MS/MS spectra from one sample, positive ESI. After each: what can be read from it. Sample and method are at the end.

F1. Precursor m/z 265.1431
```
mass = 51.023 h = 92 label = C4H3+;
mass = 53.039 h = 32;
mass = 79.054 h = 31;
mass = 91.920 h = 23;
mass = 95.049 h = 32;
mass = 95.085 h = 72 label = C7H11+;
mass = 123.080 h = 123 label = C8H11O+;
mass = 151.075 h = 1000 label = C9H11O2+;
mass = 152.079 h = 125;
mass = 247.132 h = 43 label = C15H19O3+;
mass = 265.141 h = 22 label = precursor
```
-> The ion is C15H21O4+. Likely class: Benzopyrans. Eluted at 8.8 min.

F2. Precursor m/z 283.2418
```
mass = 51.023 h = 129 label = C4H3+;
mass = 53.039 h = 98 label = C4H5+;
mass = 55.055 h = 249 label = C4H7+;
mass = 65.039 h = 250 label = C5H5+;
mass = 67.054 h = 220 label = C5H7+;
mass = 81.070 h = 621 label = C6H9+;
mass = 91.054 h = 317 label = C7H7+;
mass = 93.070 h = 118 label = C7H9+;
mass = 95.085 h = 207 label = C7H11+;
mass = 97.101 h = 122 label = C7H13+;
mass = 105.070 h = 255 label = C8H9+;
mass = 107.086 h = 99 label = C8H11+;
mass = 109.101 h = 93 label = C8H13+;
mass = 115.054 h = 106 label = C9H7+;
mass = 131.086 h = 105 label = C10H11+;
mass = 133.101 h = 382 label = C10H13+;
mass = 145.101 h = 128 label = C11H13+;
mass = 147.117 h = 129 label = C11H15+;
mass = 159.117 h = 286 label = C12H15+;
mass = 173.132 h = 95 label = C13H17+;
mass = 187.148 h = 101 label = C14H19+;
mass = 283.242 h = 1000 label = precursor
```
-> Ion formula probably C21H31+. Eluted at 8.9 min.

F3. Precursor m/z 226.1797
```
mass = 51.023 h = 73 label = C4H3+;
mass = 55.018 h = 123 label = C3H3O+;
mass = 55.055 h = 929 label = C4H7+;
mass = 56.965 h = 116;
mass = 57.070 h = 250 label = C4H9+;
mass = 67.054 h = 265 label = C5H7+;
mass = 69.070 h = 460 label = C5H9+;
mass = 71.086 h = 85 label = C5H11+;
mass = 79.054 h = 139 label = C6H7+;
mass = 81.070 h = 484 label = C6H9+;
mass = 83.086 h = 315 label = C6H11+;
mass = 90.977 h = 138;
mass = 91.054 h = 119 label = C7H7+;
mass = 93.070 h = 127 label = C7H9+;
mass = 95.086 h = 282 label = C7H11+;
mass = 97.101 h = 220 label = C7H13+;
mass = 107.086 h = 94 label = C8H11+;
mass = 121.101 h = 92 label = C9H13+;
mass = 163.148 h = 133 label = C12H19+;
mass = 180.175 h = 423 label = C12H22N+;
mass = 198.186 h = 75 label = C12H24NO+;
mass = 226.180 h = 1000 label = precursor
```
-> The ion is C13H24NO2+. Eluted at 8.9 min.

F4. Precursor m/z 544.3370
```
mass = 55.055 h = 52 label = C4H7+;
mass = 60.081 h = 238 label = C3H10N+;
mass = 71.073 h = 263;
mass = 86.097 h = 482 label = C5H12N+;
mass = 104.107 h = 1000 label = C5H14NO+;
mass = 125.000 h = 59;
mass = 146.981 h = 96 label = C2H5NaO4P+;
mass = 184.074 h = 468;
mass = 256.841 h = 59;
mass = 485.263 h = 266 label = C23H43NaO7P+;
mass = 544.340 h = 522 label = precursor
```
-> [M+Na]+ of LPC 18:1, C26H52NO7P. Another ion of the same compound would help confirm this. Eluted at 9.8 min.

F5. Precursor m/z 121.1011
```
mass = 50.016 h = 260 label = C4H2+•;
mass = 51.023 h = 273 label = C4H3+;
mass = 53.003 h = 112;
mass = 53.039 h = 291 label = C4H5+;
mass = 55.052 h = 47;
mass = 55.055 h = 268 label = C4H7+;
mass = 62.929 h = 49;
mass = 65.002 h = 47;
mass = 79.054 h = 648 label = C6H7+;
mass = 91.054 h = 269 label = C7H7+;
mass = 93.070 h = 1000 label = C7H9+;
mass = 95.049 h = 360;
mass = 100.090 h = 47;
mass = 103.053 h = 63;
mass = 105.070 h = 197 label = C8H9+;
mass = 106.065 h = 76;
mass = 121.101 h = 324 label = precursor
```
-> The ion is C9H13+. Eluted at 10.0 min.
Possible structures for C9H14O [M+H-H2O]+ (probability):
  5-prop-1-en-2-ylcyclohex-2-en-1-ol, C=C(C)C1CC=CC(O)C1 0.08
  cyclonona-2,6-dien-1-ol, OC1C=CCCC=CCC1 0.05
  2,6-dimethylhept-5-en-3-yn-2-ol, CC(C)=CC#CC(C)(C)O 0.05
  2-methylocta-3,5,7-trien-2-ol, C=CC=CC=CC(C)(C)O 0.05
  nona-3,5,7-trien-2-ol, CC=CC=CC=CC(C)O 0.05
  not listed 0.72

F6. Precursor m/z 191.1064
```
mass = 50.015 h = 200 label = C4H2+•;
mass = 51.023 h = 404 label = C4H3+;
mass = 53.002 h = 128 label = C3HO+;
mass = 53.039 h = 106 label = C4H5+;
mass = 56.965 h = 130;
mass = 63.023 h = 141 label = C5H3+;
mass = 65.039 h = 120 label = C5H5+;
mass = 79.054 h = 109 label = C6H7+;
mass = 91.054 h = 418 label = C7H7+;
mass = 99.044 h = 118 label = C5H7O2+;
mass = 105.070 h = 721 label = C8H9+;
mass = 108.904 h = 122;
mass = 115.054 h = 206 label = C9H7+;
mass = 116.062 h = 124 label = C9H8+•;
mass = 117.070 h = 210 label = C9H9+;
mass = 129.070 h = 127 label = C10H9+;
mass = 130.078 h = 174 label = C10H10+•;
mass = 131.086 h = 647 label = C10H11+;
mass = 145.101 h = 1000 label = C11H13+;
mass = 146.105 h = 117;
mass = 149.096 h = 126 label = C10H13O+;
mass = 173.096 h = 653 label = C12H13O+
```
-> C12H15O2+; most likely C12H14O2 as [M+H]+. No structure assigned. Eluted at 10.1 min.

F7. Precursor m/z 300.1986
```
mass = 51.023 h = 572 label = C4H3+;
mass = 53.039 h = 254 label = C4H5+;
mass = 55.055 h = 450 label = C4H7+;
mass = 56.965 h = 188;
mass = 65.039 h = 233 label = C5H5+;
mass = 67.054 h = 444 label = C5H7+;
mass = 69.070 h = 390 label = C5H9+;
mass = 79.054 h = 894 label = C6H7+;
mass = 81.070 h = 433 label = C6H9+;
mass = 83.049 h = 169 label = C5H7O+;
mass = 91.054 h = 340 label = C7H7+;
mass = 93.070 h = 959 label = C7H9+;
mass = 95.049 h = 376 label = C6H7O+;
mass = 95.086 h = 304 label = C7H11+;
mass = 107.086 h = 555 label = C8H11+;
mass = 121.101 h = 306 label = C9H13+;
mass = 123.117 h = 135 label = C9H15+;
mass = 161.132 h = 156 label = C12H17+;
mass = 163.148 h = 786 label = C12H19+;
mass = 223.169 h = 171 label = C14H23O2+;
mass = 283.172 h = 1000 label = C16H27O2S+;
mass = 284.176 h = 138
```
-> The ion is C16H30NO2S+. Eluted at 10.2 min.

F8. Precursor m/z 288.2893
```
mass = 53.002 h = 73;
mass = 56.965 h = 188;
mass = 57.068 h = 50;
mass = 57.070 h = 374 label = C4H9+;
mass = 70.065 h = 129;
mass = 71.086 h = 121 label = C5H11+;
mass = 88.076 h = 226;
mass = 106.086 h = 131;
mass = 141.842 h = 57;
mass = 288.290 h = 1000 label = precursor
```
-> The ion is C17H38NO2+. Likely class: Fatty Acyls. Eluted at 10.8 min.

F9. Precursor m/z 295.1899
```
mass = 51.946 h = 51;
mass = 55.018 h = 262 label = C3H3O+;
mass = 56.965 h = 247;
mass = 57.070 h = 1000 label = C4H9+;
mass = 62.051 h = 49;
mass = 73.028 h = 87 label = C3H5O2+;
mass = 82.029 h = 62;
mass = 83.086 h = 223 label = C6H11+;
mass = 85.028 h = 840 label = C4H5O2+;
mass = 101.023 h = 338 label = C4H5O3+;
mass = 133.065 h = 74 label = C9H9O+;
mass = 133.101 h = 120 label = C10H13+;
mass = 139.112 h = 109 label = C9H15O+;
mass = 175.112 h = 104 label = C12H15O+;
mass = 193.122 h = 105 label = C12H17O2+;
mass = 221.117 h = 872 label = C13H17O3+;
mass = 222.121 h = 74;
mass = 239.127 h = 238 label = C13H19O4+;
mass = 295.191 h = 652 label = precursor
```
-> C17H27O4+; most likely C17H26O4 as [M+H]+. No structure assigned. Eluted at 11.0 min.

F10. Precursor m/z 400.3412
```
mass = 55.055 h = 77 label = C4H7+;
mass = 56.050 h = 118 label = C3H6N+;
mass = 56.965 h = 419;
mass = 57.034 h = 31;
mass = 57.070 h = 121 label = C4H9+;
mass = 58.065 h = 68 label = C3H8N+;
mass = 60.081 h = 176 label = C3H10N+;
mass = 67.054 h = 33;
mass = 71.073 h = 212;
mass = 71.085 h = 92 label = C5H11+;
mass = 85.028 h = 1000 label = C4H5O2+;
mass = 86.096 h = 369 label = C5H12N+;
mass = 98.984 h = 149;
mass = 125.000 h = 98;
mass = 163.016 h = 69;
mass = 184.073 h = 290;
mass = 264.269 h = 100 label = C18H34N+;
mass = 319.195 h = 53;
mass = 337.205 h = 91;
mass = 338.209 h = 78;
mass = 339.220 h = 147;
mass = 400.342 h = 392 label = precursor
```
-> The ion is C23H46NO4+. Likely class: Fatty Acyls. Eluted at 11.7 min.

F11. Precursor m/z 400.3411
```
mass = 55.055 h = 55 label = C4H7+;
mass = 56.050 h = 123 label = C3H6N+;
mass = 56.965 h = 338;
mass = 57.034 h = 59 label = C3H5O+;
mass = 57.070 h = 97 label = C4H9+;
mass = 58.065 h = 73 label = C3H8N+;
mass = 60.081 h = 205 label = C3H10N+;
mass = 71.073 h = 181;
mass = 71.086 h = 69 label = C5H11+;
mass = 85.028 h = 1000 label = C4H5O2+;
mass = 86.096 h = 352 label = C5H12N+;
mass = 91.923 h = 50;
mass = 98.984 h = 129;
mass = 125.000 h = 87;
mass = 163.016 h = 67;
mass = 184.073 h = 276;
mass = 264.269 h = 97 label = C18H34N+;
mass = 321.209 h = 57;
mass = 337.204 h = 85;
mass = 338.209 h = 59;
mass = 339.220 h = 133;
mass = 400.341 h = 386 label = precursor
```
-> The ion is C23H46NO4+. Likely class: Fatty Acyls. Eluted at 12.1 min.

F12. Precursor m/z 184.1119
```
mass = 50.015 h = 193 label = C4H2+•;
mass = 51.023 h = 102 label = C4H3+;
mass = 53.002 h = 203;
mass = 55.055 h = 698 label = C4H7+;
mass = 55.935 h = 249;
mass = 56.965 h = 414;
mass = 57.070 h = 305 label = C4H9+;
mass = 57.935 h = 287;
mass = 65.039 h = 105 label = C5H5+;
mass = 67.054 h = 82 label = C5H7+;
mass = 69.070 h = 416 label = C5H9+;
mass = 72.937 h = 241;
mass = 79.054 h = 190 label = C6H7+;
mass = 81.070 h = 91 label = C6H9+;
mass = 83.085 h = 108;
mass = 86.097 h = 427;
mass = 93.057 h = 207 label = C6H7N+•;
mass = 98.984 h = 318;
mass = 106.065 h = 467 label = C7H8N+;
mass = 107.073 h = 507 label = C7H9N+•;
mass = 125.000 h = 183;
mass = 184.112 h = 1000 label = precursor
```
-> C13H14N+; most likely C13H13N as [M+H]+. No structure assigned. Eluted at 12.3 min.
Possible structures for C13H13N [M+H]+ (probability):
  4-methyl-N-phenylaniline, Cc1ccc(Nc2ccccc2)cc1 0.09
  2-methyl-N-phenylaniline, Cc1ccccc1Nc1ccccc1 0.03
  3-Methyl-N-phenylaniline, Cc1cccc(Nc2ccccc2)c1 0.03
  not listed 0.85

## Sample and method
Species: Homo sapiens
Acquired on: Q Exactive
Material: plasma
Clinical group: first episode psychosis
Study: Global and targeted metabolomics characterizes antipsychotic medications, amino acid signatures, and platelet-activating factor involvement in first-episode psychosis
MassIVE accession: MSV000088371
